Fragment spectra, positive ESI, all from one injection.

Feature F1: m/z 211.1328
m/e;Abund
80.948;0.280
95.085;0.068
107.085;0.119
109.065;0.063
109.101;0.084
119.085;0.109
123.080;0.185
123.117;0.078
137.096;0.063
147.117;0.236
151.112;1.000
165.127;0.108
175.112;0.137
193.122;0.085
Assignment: The ion is C12H19O3+. RT 463 s.
Peak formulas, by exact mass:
- 193.122 C12H17O2+ (loss of H2O)
- 175.112 C12H15O+ (loss of 2 H2O)
- 165.127 C11H17O+ (loss of CH2O2)
- 151.112 C10H15O+ (loss of C2H4O2)
- 147.117 C11H15+ (loss of CH2O2 + H2O)
- 137.096 C9H13O+ (loss of C3H6O2)
- 123.117 C9H15+ (loss of C3H4O3)
- 123.080 C8H11O+ (loss of C4H8O2)
- 119.085 C9H11+ (loss of C3H8O3)
- 109.101 C8H13+
- 109.065 C7H9O+
- 107.085 C8H11+
- 95.085 C7H11+

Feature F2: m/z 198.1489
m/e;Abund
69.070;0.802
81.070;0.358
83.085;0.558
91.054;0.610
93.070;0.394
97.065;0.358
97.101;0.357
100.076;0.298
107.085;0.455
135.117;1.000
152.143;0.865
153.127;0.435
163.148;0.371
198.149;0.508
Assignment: The ion is C11H20NO2+. RT 491 s.
Peak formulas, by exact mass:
- 198.149 C11H20NO2+ precursor
- 153.127 C10H17O+ (loss of CH3NO)
- 152.143 C10H18N+ (loss of CH2O2)
- 135.117 C10H15+ (loss of CH5NO2)
- 107.085 C8H11+ (loss of C3H9NO2)
- 100.076 C5H10NO+ (loss of C6H10O)
- 97.101 C7H13+
- 97.065 C6H9O+
- 93.070 C7H9+
- 91.054 C7H7+
- 83.085 C6H11+
- 81.070 C6H9+
- 69.070 C5H9+

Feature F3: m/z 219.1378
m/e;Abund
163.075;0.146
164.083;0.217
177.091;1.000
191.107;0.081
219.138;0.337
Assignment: The ion is C14H19O2+. RT 459 s.
Candidates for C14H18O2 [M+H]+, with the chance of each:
- 2,2,7,7-tetramethyl-3,6-dihydrofuro[3,2-g][1]benzofuran, CC1(C)Cc2ccc3c(c2O1)OC(C)(C)C3, p=0.06
- 3,8-dimethyl-2,3,4,7,8,9-hexahydropyrano[2,3-g]chromene, CC1COc2cc3c(cc2C1)OCC(C)C3, p=0.05
- 2,2-dimethyl-7-(2-methylprop-2-enoxy)-3H-1-benzofuran, C=C(C)COc1cccc2c1OC(C)(C)C2, p=0.04
- not listed, p=0.85
Peak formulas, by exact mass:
- 219.138 C14H19O2+ precursor
- 191.107 C12H15O2+ (loss of C2H4)
- 177.091 C11H13O2+ (loss of C3H6)
- 164.083 C10H12O2+•
- 163.075 C10H11O2+ (loss of C4H8)

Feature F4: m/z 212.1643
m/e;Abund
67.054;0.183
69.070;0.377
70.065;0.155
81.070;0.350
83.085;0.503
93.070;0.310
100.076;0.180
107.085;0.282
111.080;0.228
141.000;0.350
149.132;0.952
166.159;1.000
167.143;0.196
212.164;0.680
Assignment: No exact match. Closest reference: Dodecanedioic acid, O=C(O)CCCCCCCCCCC(=O)O ([M+H-H2O]+ 213.1485), shifted by -0.9840 (+HN -O). That gives C12H22NO2+. The formula is firmer than the structure. RT 447 s.
Peak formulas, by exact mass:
- 212.164 C12H22NO2+ precursor
- 167.143 C11H19O+ (loss of CH3NO)
- 166.159 C11H20N+ (loss of CH2O2)
- 149.132 C11H17+ (loss of CH5NO2)
- 111.080 C7H11O+
- 107.085 C8H11+
- 93.070 C7H9+
- 83.085 C6H11+
- 81.070 C6H9+
- 70.065 C4H8N+
- 69.070 C5H9+
- 67.054 C5H7+

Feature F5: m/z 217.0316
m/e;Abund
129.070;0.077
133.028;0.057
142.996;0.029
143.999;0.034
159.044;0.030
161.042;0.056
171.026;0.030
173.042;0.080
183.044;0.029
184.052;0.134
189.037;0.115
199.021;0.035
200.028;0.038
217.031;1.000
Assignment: The ion is C12H9O2S+. RT 425 s.
Peak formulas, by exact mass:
- 217.031 C12H9O2S+ precursor
- 200.028 C12H8OS+•
- 199.021 C12H7OS+ (loss of H2O)
- 189.037 C11H9OS+ (loss of CO)
- 184.052 C12H8O2+•
- 183.044 C12H7O2+ (loss of H2S)
- 173.042 C11H9S+ (loss of CO2)
- 171.026 C11H7S+ (loss of CH2O2)
- 161.042 C10H9S+ (loss of C2O2)
- 159.044 C10H7O2+ (loss of C2H2S)
- 133.028 C8H5O2+ (loss of C4H4S)
- 129.070 C10H9+ (loss of C2O2S)

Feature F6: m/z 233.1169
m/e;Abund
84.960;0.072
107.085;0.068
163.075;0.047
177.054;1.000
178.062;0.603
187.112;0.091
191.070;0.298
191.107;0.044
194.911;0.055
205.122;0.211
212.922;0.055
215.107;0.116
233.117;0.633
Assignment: The ion is C14H17O3+. RT 480 s.
Peak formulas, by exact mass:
- 233.117 C14H17O3+ precursor
- 215.107 C14H15O2+ (loss of H2O)
- 205.122 C13H17O2+ (loss of CO)
- 191.107 C12H15O2+ (loss of C2H2O)
- 191.070 C11H11O3+ (loss of C3H6)
- 187.112 C13H15O+ (loss of CH2O2)
- 178.062 C10H10O3+•
- 177.054 C10H9O3+ (loss of C4H8)
- 163.075 C10H11O2+ (loss of C4H6O)
- 107.085 C8H11+

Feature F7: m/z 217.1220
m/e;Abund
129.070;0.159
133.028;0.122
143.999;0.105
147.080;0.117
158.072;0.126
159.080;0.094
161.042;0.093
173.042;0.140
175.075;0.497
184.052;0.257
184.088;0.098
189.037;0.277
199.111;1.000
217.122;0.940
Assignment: The ion is C14H17O2+. RT 427 s.
Peak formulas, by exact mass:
- 217.122 C14H17O2+ precursor
- 199.111 C14H15O+ (loss of H2O)
- 175.075 C11H11O2+ (loss of C3H6)
- 159.080 C11H11O+ (loss of C3H6O)
- 158.072 C11H10O+•
- 147.080 C10H11O+ (loss of C4H6O)
- 133.028 C8H5O2+ (loss of C6H12)
- 129.070 C10H9+ (loss of C4H8O2)

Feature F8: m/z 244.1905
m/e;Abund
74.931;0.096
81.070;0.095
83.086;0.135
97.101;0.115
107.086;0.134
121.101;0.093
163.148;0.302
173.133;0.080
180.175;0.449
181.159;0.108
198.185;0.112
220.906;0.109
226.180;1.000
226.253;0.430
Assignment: Likely formula C13H25NO3 ([M+H]+, ion C13H26NO3+). Likely class: Fatty Acyls. RT 490 s.
Candidates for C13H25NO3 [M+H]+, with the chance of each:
- 13-amino-13-oxotridecanoic acid, NC(=O)CCCCCCCCCCCC(=O)O (in silico), p=0.21
- not listed, p=0.79
Peak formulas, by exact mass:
- 226.180 C13H24NO2+ (loss of H2O)
- 198.185 C12H24NO+ (loss of CH2O2)
- 181.159 C12H21O+ (loss of CH5NO2)
- 180.175 C12H22N+ (loss of CH2O2 + H2O)
- 173.133 C13H17+ (loss of H9NO3)
- 163.148 C12H19+ (loss of CH7NO3)
- 121.101 C9H13+
- 107.086 C8H11+
- 97.101 C7H13+
- 83.086 C6H11+
- 81.070 C6H9+

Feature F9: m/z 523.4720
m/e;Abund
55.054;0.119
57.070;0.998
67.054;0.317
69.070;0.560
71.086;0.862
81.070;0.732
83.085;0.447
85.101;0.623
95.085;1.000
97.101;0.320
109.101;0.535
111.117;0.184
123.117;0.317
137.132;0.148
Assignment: The ion is C33H63O4+. Likely class: Glycerolipids. RT 482 s.
Peak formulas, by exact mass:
- 137.132 C10H17+
- 123.117 C9H15+
- 111.117 C8H15+
- 109.101 C8H13+
- 97.101 C7H13+
- 95.085 C7H11+
- 85.101 C6H13+
- 83.085 C6H11+
- 81.070 C6H9+
- 71.086 C5H11+
- 69.070 C5H9+
- 67.054 C5H7+
- 57.070 C4H9+
- 55.054 C4H7+

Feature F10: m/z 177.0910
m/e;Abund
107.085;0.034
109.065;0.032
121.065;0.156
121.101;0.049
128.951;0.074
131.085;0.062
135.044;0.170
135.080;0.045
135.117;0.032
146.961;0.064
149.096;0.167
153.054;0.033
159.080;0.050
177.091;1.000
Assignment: The ion is C11H13O2+. RT 461 s.
Peak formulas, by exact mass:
- 177.091 C11H13O2+ precursor
- 159.080 C11H11O+ (loss of H2O)
- 149.096 C10H13O+ (loss of CO)
- 135.080 C9H11O+ (loss of C2H2O)
- 135.044 C8H7O2+ (loss of C3H6)
- 131.085 C10H11+ (loss of CH2O2)
- 121.101 C9H13+ (loss of C2O2)
- 121.065 C8H9O+ (loss of C3H4O)
- 109.065 C7H9O+ (loss of C4H4O)
- 107.085 C8H11+ (loss of C3H2O2)

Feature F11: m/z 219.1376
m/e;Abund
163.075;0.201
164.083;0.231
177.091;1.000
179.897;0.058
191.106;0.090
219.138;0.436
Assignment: The ion is C14H19O2+. RT 436 s.
Candidates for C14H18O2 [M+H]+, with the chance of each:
- 2,2,7,7-tetramethyl-3,6-dihydrofuro[3,2-g][1]benzofuran, CC1(C)Cc2ccc3c(c2O1)OC(C)(C)C3, p=0.06
- 3,8-dimethyl-2,3,4,7,8,9-hexahydropyrano[2,3-g]chromene, CC1COc2cc3c(cc2C1)OCC(C)C3, p=0.05
- 2,2-dimethyl-7-(2-methylprop-2-enoxy)-3H-1-benzofuran, C=C(C)COc1cccc2c1OC(C)(C)C2, p=0.04
- not listed, p=0.85
Peak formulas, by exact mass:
- 219.138 C14H19O2+ precursor
- 191.106 C12H15O2+ (loss of C2H4)
- 177.091 C11H13O2+ (loss of C3H6)
- 164.083 C10H12O2+•
- 163.075 C10H11O2+ (loss of C4H8)

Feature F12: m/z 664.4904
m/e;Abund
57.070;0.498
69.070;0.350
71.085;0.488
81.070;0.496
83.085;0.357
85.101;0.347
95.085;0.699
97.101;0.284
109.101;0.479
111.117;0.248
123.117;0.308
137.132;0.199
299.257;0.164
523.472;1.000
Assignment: [M+H]+ of PE 30:0, C35H70NO8P (rule-based lipid annotation). Sum composition; the individual chains are not resolved. RT 445 s.
Peak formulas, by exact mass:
- 523.472 C33H63O4+
- 299.257 C18H35O3+
- 137.132 C10H17+
- 123.117 C9H15+
- 111.117 C8H15+
- 109.101 C8H13+
- 97.101 C7H13+
- 95.085 C7H11+
- 85.101 C6H13+
- 83.085 C6H11+
- 81.070 C6H9+
- 71.085 C5H11+
- 69.070 C5H9+
- 57.070 C4H9+

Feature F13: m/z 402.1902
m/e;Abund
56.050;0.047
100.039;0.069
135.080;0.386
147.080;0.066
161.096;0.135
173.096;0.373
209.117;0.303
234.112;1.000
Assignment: Likely formula C22H27NO6 ([M+H]+, ion C22H28NO6+). Likely class: Benzene and substituted derivatives. RT 492 s.
Candidates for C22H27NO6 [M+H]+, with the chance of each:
- CC(C)(c1ccc(OCC(O)CO)cc1)c1ccc(OCC2CNC(=O)O2)cc1 (in silico), p=0.22
- not listed, p=0.78
Peak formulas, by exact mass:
- 234.112 C13H16NO3+
- 209.117 C12H17O3+
- 173.096 C12H13O+
- 161.096 C11H13O+
- 147.080 C10H11O+
- 135.080 C9H11O+
- 100.039 C4H6NO2+
- 56.050 C3H6N+

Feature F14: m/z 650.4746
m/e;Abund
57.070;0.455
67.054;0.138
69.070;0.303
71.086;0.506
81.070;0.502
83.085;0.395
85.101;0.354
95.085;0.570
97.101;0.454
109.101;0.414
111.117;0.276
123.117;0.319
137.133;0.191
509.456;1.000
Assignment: Fragments are those of a phosphatidylethanolamine. Mass fits PE 29:0, C34H68NO8P, as [M+H]+. RT 471 s.
Peak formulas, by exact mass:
- 509.456 C32H61O4+
- 137.133 C10H17+
- 123.117 C9H15+
- 111.117 C8H15+
- 109.101 C8H13+
- 97.101 C7H13+
- 95.085 C7H11+
- 85.101 C6H13+
- 83.085 C6H11+
- 81.070 C6H9+
- 71.086 C5H11+
- 69.070 C5H9+
- 67.054 C5H7+
- 57.070 C4H9+

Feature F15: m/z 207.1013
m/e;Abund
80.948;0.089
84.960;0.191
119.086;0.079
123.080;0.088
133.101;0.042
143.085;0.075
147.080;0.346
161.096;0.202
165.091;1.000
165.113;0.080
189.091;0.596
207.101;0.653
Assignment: The ion is C12H15O3+. RT 475 s.
Peak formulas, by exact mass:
- 207.101 C12H15O3+ precursor
- 189.091 C12H13O2+ (loss of H2O)
- 165.091 C10H13O2+ (loss of C2H2O)
- 161.096 C11H13O+ (loss of CH2O2)
- 147.080 C10H11O+ (loss of C2H4O2)
- 143.085 C11H11+ (loss of CH2O2 + H2O)
- 133.101 C10H13+ (loss of C2H2O3)
- 123.080 C8H11O+ (loss of C4H4O2)
- 119.086 C9H11+ (loss of C3H4O3)

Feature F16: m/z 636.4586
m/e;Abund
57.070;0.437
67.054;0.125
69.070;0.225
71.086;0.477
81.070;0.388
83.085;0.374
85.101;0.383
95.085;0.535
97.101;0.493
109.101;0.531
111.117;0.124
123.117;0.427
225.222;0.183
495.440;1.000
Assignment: Fragments are those of a phosphatidylethanolamine. Mass fits PE 28:0, C33H66NO8P, as [M+H]+. RT 474 s.
Peak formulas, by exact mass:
- 495.440 C31H59O4+
- 225.222 C15H29O+
- 123.117 C9H15+
- 111.117 C8H15+
- 109.101 C8H13+
- 97.101 C7H13+
- 95.085 C7H11+
- 85.101 C6H13+
- 83.085 C6H11+
- 81.070 C6H9+
- 71.086 C5H11+
- 69.070 C5H9+
- 67.054 C5H7+
- 57.070 C4H9+

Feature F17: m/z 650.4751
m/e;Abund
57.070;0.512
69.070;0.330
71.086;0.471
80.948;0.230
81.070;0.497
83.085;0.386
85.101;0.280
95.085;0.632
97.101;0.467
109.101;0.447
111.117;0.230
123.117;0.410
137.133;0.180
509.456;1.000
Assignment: [M+H]+ of PE 29:0, C34H68NO8P (rule-based lipid annotation). RT 429 s.
Peak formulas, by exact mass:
- 509.456 C32H61O4+
- 137.133 C10H17+
- 123.117 C9H15+
- 111.117 C8H15+
- 109.101 C8H13+
- 97.101 C7H13+
- 95.085 C7H11+
- 85.101 C6H13+
- 83.085 C6H11+
- 81.070 C6H9+
- 71.086 C5H11+
- 69.070 C5H9+
- 57.070 C4H9+

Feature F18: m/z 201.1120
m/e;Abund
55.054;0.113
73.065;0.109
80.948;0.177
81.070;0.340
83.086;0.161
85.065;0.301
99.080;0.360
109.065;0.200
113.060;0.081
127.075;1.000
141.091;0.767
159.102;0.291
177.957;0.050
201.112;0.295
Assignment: The ion is C10H17O4+. RT 462 s.
Peak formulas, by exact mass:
- 201.112 C10H17O4+ precursor
- 159.102 C8H15O3+ (loss of C2H2O)
- 141.091 C8H13O2+ (loss of C2H4O2)
- 127.075 C7H11O2+ (loss of C3H6O2)
- 113.060 C6H9O2+ (loss of C4H8O2)
- 109.065 C7H9O+ (loss of C3H8O3)
- 99.080 C6H11O+
- 85.065 C5H9O+
- 83.086 C6H11+
- 81.070 C6H9+
- 73.065 C4H9O+
- 55.054 C4H7+

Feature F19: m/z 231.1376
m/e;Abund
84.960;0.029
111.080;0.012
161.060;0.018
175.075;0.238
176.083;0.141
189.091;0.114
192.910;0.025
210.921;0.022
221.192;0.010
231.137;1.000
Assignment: The ion is C15H19O2+. RT 459 s.
Peak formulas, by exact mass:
- 231.137 C15H19O2+ precursor
- 189.091 C12H13O2+ (loss of C3H6)
- 176.083 C11H12O2+•
- 175.075 C11H11O2+ (loss of C4H8)
- 161.060 C10H9O2+ (loss of C5H10)
- 111.080 C7H11O+

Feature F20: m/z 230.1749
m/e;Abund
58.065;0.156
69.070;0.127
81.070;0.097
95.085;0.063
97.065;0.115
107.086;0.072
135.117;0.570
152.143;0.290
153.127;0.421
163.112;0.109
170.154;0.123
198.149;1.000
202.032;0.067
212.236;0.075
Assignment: Likely formula C12H23NO3 ([M+H]+, ion C12H24NO3+). Likely class: Fatty Acyls. RT 491 s.
Peak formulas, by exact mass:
- 198.149 C11H20NO2+ (loss of CH4O)
- 170.154 C10H20NO+ (loss of C2H4O2)
- 163.112 C11H15O+ (loss of CH9NO2)
- 153.127 C10H17O+ (loss of C2H7NO2)
- 152.143 C10H18N+ (loss of C2H6O3)
- 135.117 C10H15+ (loss of C2H9NO3)
- 107.086 C8H11+
- 97.065 C6H9O+
- 95.085 C7H11+
- 81.070 C6H9+
- 69.070 C5H9+
- 58.065 C3H8N+

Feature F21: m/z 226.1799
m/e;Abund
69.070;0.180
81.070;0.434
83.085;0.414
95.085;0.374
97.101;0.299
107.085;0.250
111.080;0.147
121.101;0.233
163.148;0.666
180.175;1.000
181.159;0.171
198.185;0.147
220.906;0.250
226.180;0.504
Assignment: The ion is C13H24NO2+. RT 489 s.
Peak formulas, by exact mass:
- 226.180 C13H24NO2+ precursor
- 198.185 C12H24NO+ (loss of CO)
- 181.159 C12H21O+ (loss of CH3NO)
- 180.175 C12H22N+ (loss of CH2O2)
- 163.148 C12H19+ (loss of CH5NO2)
- 121.101 C9H13+
- 111.080 C7H11O+
- 107.085 C8H11+
- 97.101 C7H13+
- 95.085 C7H11+
- 83.085 C6H11+
- 81.070 C6H9+
- 69.070 C5H9+

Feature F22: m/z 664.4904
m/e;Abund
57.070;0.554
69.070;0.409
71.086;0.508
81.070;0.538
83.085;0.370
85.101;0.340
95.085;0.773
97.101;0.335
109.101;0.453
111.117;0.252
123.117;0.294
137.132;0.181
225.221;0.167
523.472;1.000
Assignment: PE 30:0, C35H70NO8P, [M+H]+; phosphatidylethanolamine by its class-specific fragments. RT 424 s.
Peak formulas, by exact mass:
- 523.472 C33H63O4+
- 225.221 C15H29O+
- 137.132 C10H17+
- 123.117 C9H15+
- 111.117 C8H15+
- 109.101 C8H13+
- 97.101 C7H13+
- 95.085 C7H11+
- 85.101 C6H13+
- 83.085 C6H11+
- 81.070 C6H9+
- 71.086 C5H11+
- 69.070 C5H9+
- 57.070 C4H9+

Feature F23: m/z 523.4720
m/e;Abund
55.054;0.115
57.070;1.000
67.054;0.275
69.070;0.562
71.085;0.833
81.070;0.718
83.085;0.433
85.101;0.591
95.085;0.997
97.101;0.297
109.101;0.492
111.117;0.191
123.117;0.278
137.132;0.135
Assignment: Likely formula C33H64O5 ([M+H-H2O]+, ion C33H63O4+). Likely class: Glycerolipids. RT 440 s.
Peak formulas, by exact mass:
- 137.132 C10H17+
- 123.117 C9H15+
- 111.117 C8H15+
- 109.101 C8H13+
- 97.101 C7H13+
- 95.085 C7H11+
- 85.101 C6H13+
- 83.085 C6H11+
- 81.070 C6H9+
- 71.085 C5H11+
- 69.070 C5H9+
- 67.054 C5H7+
- 57.070 C4H9+
- 55.054 C4H7+

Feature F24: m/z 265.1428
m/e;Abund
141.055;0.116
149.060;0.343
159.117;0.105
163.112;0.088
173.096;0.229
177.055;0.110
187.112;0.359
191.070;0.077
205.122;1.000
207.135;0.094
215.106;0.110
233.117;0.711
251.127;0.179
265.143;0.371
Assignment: The ion is C15H21O4+. RT 486 s.
Peak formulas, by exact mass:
- 265.143 C15H21O4+ precursor
- 251.127 C14H19O4+ (loss of CH2)
- 233.117 C14H17O3+ (loss of CH4O)
- 215.106 C14H15O2+ (loss of CH6O2)
- 205.122 C13H17O2+ (loss of C2H4O2)
- 191.070 C11H11O3+ (loss of C4H10O)
- 187.112 C13H15O+ (loss of C2H6O3)
- 177.055 C10H9O3+ (loss of C5H12O)
- 173.096 C12H13O+ (loss of C3H8O3)
- 163.112 C11H15O+
- 159.117 C12H15+
- 149.060 C9H9O2+
- 141.055 C7H9O3+

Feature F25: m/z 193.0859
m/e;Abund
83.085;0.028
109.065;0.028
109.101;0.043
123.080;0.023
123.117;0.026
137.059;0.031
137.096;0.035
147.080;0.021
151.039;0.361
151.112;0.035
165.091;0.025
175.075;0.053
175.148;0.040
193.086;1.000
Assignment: The ion is C11H13O3+. RT 463 s.
Peak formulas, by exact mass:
- 193.086 C11H13O3+ precursor
- 175.075 C11H11O2+ (loss of H2O)
- 165.091 C10H13O2+ (loss of CO)
- 151.039 C8H7O3+ (loss of C3H6)
- 147.080 C10H11O+ (loss of CH2O2)
- 137.096 C9H13O+ (loss of C2O2)
- 137.059 C8H9O2+ (loss of C3H4O)
- 123.080 C8H11O+ (loss of C3H2O2)
- 109.101 C8H13+ (loss of C3O3)
- 109.065 C7H9O+ (loss of C4H4O2)

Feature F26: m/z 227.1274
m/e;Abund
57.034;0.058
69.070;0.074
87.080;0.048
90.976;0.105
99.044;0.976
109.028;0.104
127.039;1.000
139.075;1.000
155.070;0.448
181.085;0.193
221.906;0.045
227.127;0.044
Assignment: The ion is C12H19O4+. RT 479 s.
Peak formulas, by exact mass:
- 227.127 C12H19O4+ precursor
- 181.085 C10H13O3+ (loss of C2H6O)
- 155.070 C8H11O3+ (loss of C4H8O)
- 139.075 C8H11O2+ (loss of C4H8O2)
- 127.039 C6H7O3+
- 109.028 C6H5O2+
- 99.044 C5H7O2+
- 87.080 C5H11O+
- 69.070 C5H9+
- 57.034 C3H5O+

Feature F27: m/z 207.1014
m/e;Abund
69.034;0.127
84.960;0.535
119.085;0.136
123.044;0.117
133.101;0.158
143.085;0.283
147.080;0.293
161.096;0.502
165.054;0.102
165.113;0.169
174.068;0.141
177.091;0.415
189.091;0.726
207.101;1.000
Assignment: The ion is C12H15O3+. RT 451 s.
Peak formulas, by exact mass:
- 207.101 C12H15O3+ precursor
- 189.091 C12H13O2+ (loss of H2O)
- 177.091 C11H13O2+ (loss of CH2O)
- 174.068 C11H10O2+•
- 165.054 C9H9O3+ (loss of C3H6)
- 161.096 C11H13O+ (loss of CH2O2)
- 147.080 C10H11O+ (loss of C2H4O2)
- 143.085 C11H11+ (loss of CH2O2 + H2O)
- 133.101 C10H13+ (loss of C2H2O3)
- 123.044 C7H7O2+ (loss of C5H8O)
- 119.085 C9H11+ (loss of C3H4O3)
- 69.034 C4H5O+

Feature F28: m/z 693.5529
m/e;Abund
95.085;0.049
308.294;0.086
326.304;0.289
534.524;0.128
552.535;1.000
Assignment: Likely formula C37H77N2O7P ([M+H]+, ion C37H78N2O7P+). Likely class: Organic phosphoric acids and derivatives. RT 475 s.
Peak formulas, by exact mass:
- 552.535 C35H70NO3+
- 534.524 C35H68NO2+
- 326.304 C20H40NO2+
- 308.294 C20H38NO+
- 95.085 C7H11+

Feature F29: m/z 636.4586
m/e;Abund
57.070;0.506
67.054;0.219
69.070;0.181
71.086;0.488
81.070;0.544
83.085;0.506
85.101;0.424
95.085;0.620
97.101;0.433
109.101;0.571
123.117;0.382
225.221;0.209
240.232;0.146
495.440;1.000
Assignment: Level 3: PE 28:0 | C33H66NO8P | [M+H]+. Sum composition; the individual chains are not resolved. RT 434 s.
Peak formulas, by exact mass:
- 495.440 C31H59O4+
- 240.232 C15H30NO+
- 225.221 C15H29O+
- 123.117 C9H15+
- 109.101 C8H13+
- 97.101 C7H13+
- 95.085 C7H11+
- 85.101 C6H13+
- 83.085 C6H11+
- 81.070 C6H9+
- 71.086 C5H11+
- 69.070 C5H9+
- 67.054 C5H7+
- 57.070 C4H9+

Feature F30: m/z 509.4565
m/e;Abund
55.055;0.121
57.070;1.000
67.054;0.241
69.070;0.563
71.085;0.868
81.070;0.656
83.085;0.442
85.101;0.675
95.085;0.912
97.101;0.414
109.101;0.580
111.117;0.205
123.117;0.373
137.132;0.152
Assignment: The ion is C32H61O4+. Likely class: Glycerolipids. May be an in-source fragment. RT 484 s.
Peak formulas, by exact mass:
- 137.132 C10H17+
- 123.117 C9H15+
- 111.117 C8H15+
- 109.101 C8H13+
- 97.101 C7H13+
- 95.085 C7H11+
- 85.101 C6H13+
- 83.085 C6H11+
- 81.070 C6H9+
- 71.085 C5H11+
- 69.070 C5H9+
- 67.054 C5H7+
- 57.070 C4H9+
- 55.055 C4H7+

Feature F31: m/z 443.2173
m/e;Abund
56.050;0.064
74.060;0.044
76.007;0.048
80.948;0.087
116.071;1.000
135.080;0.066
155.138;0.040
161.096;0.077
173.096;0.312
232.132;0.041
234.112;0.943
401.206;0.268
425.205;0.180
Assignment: The ion is C24H31N2O6+. Likely class: Benzene and substituted derivatives. RT 492 s.
Peak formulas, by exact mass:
- 425.205 C24H29N2O5+ (loss of H2O)
- 401.206 C22H29N2O5+ (loss of C2H2O)
- 234.112 C13H16NO3+
- 232.132 C14H18NO2+
- 173.096 C12H13O+
- 161.096 C11H13O+
- 135.080 C9H11O+
- 116.071 C5H10NO2+
- 74.060 C3H8NO+
- 56.050 C3H6N+

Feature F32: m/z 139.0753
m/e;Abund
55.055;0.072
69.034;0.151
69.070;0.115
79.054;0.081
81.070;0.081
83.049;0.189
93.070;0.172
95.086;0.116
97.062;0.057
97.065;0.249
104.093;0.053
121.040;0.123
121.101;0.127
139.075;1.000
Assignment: Likely formula C8H10O2 ([M+H]+, ion C8H11O2+). RT 433 s.
Candidates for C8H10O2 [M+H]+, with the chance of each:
- 4-Hydroxyphenylethanol, OCCc1ccc(O)cc1, p=0.29
- 1-ethenyl-7-oxabicyclo[4.1.0]heptan-2-one, C=CC12OC1CCCC2=O, p=0.04
- not listed, p=0.67
Peak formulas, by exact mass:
- 139.075 C8H11O2+ precursor
- 97.065 C6H9O+ (loss of C2H2O)
- 95.086 C7H11+ (loss of CO2)
- 93.070 C7H9+ (loss of CH2O2)
- 83.049 C5H7O+ (loss of C3H4O)
- 81.070 C6H9+ (loss of C2H2O2)
- 79.054 C6H7+ (loss of C2H4O2)
- 69.070 C5H9+ (loss of C3H2O2)
- 69.034 C4H5O+ (loss of C4H6O)
- 55.055 C4H7+ (loss of C4H4O2)

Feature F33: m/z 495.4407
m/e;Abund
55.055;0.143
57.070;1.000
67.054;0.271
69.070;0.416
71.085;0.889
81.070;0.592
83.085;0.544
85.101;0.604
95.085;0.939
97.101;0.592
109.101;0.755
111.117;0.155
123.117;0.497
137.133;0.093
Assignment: The ion is C31H59O4+. Likely class: Glycerolipids. RT 465 s.
Peak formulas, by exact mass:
- 137.133 C10H17+
- 123.117 C9H15+
- 111.117 C8H15+
- 109.101 C8H13+
- 97.101 C7H13+
- 95.085 C7H11+
- 85.101 C6H13+
- 83.085 C6H11+
- 81.070 C6H9+
- 71.085 C5H11+
- 69.070 C5H9+
- 67.054 C5H7+
- 57.070 C4H9+
- 55.055 C4H7+

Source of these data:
Sample origin: Bacteroides thetaiotaomicron
Study design: Gut bacterium Bacteroides thetaiotaomicron was grown with alkyne-labelled palmitic acid to trace its sphingolipids to mouse host tissues. Wild-type and a sphingolipid-null mutant were compared for lipid transfer and effects on skin. These runs are bacterial culture MS analyses with isotope-labelled and alkyne-labelled precursors.
Method: positive mode, data-dependent MS2
Treatment: alkyne palmitic acid
Genotype: wild type
Strain: VPI-5482
Dataset: Labeled B. thetaiotaomicron sphingolipids and host systems
